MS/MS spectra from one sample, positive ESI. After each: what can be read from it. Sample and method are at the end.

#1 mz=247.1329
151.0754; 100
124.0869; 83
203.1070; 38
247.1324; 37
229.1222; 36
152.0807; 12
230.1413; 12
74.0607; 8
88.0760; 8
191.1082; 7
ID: Composition C15H19O3+; not identified further. Estimated probability 0.97. RT 3.6 min.
Structure candidates for C15H20O4 [M+H-H2O]+, most likely first: Gamma-CEHC, Cc1c(O)cc2c(c1C)OC(C)(CCC(=O)O)CC2 0.38; Cc1cc(O)c(C)c2c1OC(C)(CCC(=O)O)CC2 0.11; Cc1c(C)c2c(c(C)c1O)CCC(C)(CC(=O)O)O2 0.03; other 0.48
Peak assignments: 151.0754 C9H11O2+ (loss of C6H8O); 203.1070 C13H15O2+ (loss of C2H4O); 229.1222 C15H17O2+ (loss of H2O); 247.1324 precursor

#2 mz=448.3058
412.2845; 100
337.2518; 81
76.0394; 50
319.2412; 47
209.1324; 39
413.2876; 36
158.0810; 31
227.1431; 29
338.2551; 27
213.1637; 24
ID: Composition C26H42NO5+; not identified further. Likely class: Steroids and steroid derivatives. Estimated probability 1.00. RT 3.8 min.
Peak assignments: 76.0394 C2H6NO2+; 158.0810 C7H12NO3+; 209.1324 C16H17+; 213.1637 C16H21+; 227.1431 C16H19O+; 319.2412 C24H31+; 337.2518 C24H33O+; 412.2845 C26H38NO3+ (loss of 2 H2O)

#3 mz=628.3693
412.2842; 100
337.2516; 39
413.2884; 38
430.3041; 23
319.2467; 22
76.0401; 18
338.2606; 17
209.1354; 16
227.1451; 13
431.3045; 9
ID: Likely formula C32H53NO11 ([M+H]+, ion C32H54NO11+). Estimated probability 0.94. RT 3.5 min.
Structure candidates for C32H53NO11 [M+H]+, most likely first: CC(CCC(=O)NCC(=O)O)C1CCC2C3C(O)CC4CC(OC5OC(CO)C(O)C(O)C5O)CCC4(C)C3CC(O)C12C (in silico) 0.18; other 0.82
Peak assignments: 76.0401 C2H6NO2+; 319.2467 C17H35O5+; 337.2516 C24H33O+; 338.2606 C24H34O+•; 412.2842 C23H40O6+•

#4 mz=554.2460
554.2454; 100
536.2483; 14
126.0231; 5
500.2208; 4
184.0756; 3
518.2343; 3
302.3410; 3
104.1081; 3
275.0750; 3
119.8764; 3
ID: No annotation. RT 3.6 min.

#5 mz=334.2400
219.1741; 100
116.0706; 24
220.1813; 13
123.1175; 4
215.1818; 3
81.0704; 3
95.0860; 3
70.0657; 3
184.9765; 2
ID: Likely formula C20H31NO3 ([M+H]+, ion C20H32NO3+). Estimated probability 0.99. RT 3.6 min.
Structure candidates for C20H31NO3 [M+H]+, most likely first: CC(C)(C)c1cc(CN2CCCC2C(=O)O)cc(C(C)(C)C)c1O (in silico) 0.22; other 0.78
Peak assignments: 116.0706 C5H10NO2+; 219.1741 C15H23O+; 220.1813 C15H24O+•

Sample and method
Species: Homo sapiens
Mass spectrometer: Q Exactive
Study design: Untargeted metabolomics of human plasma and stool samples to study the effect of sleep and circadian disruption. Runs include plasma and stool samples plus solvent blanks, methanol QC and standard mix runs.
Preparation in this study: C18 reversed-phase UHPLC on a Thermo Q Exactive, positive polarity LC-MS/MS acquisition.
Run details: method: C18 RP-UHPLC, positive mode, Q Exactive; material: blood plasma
Dataset: ONR HumanStudy
MassIVE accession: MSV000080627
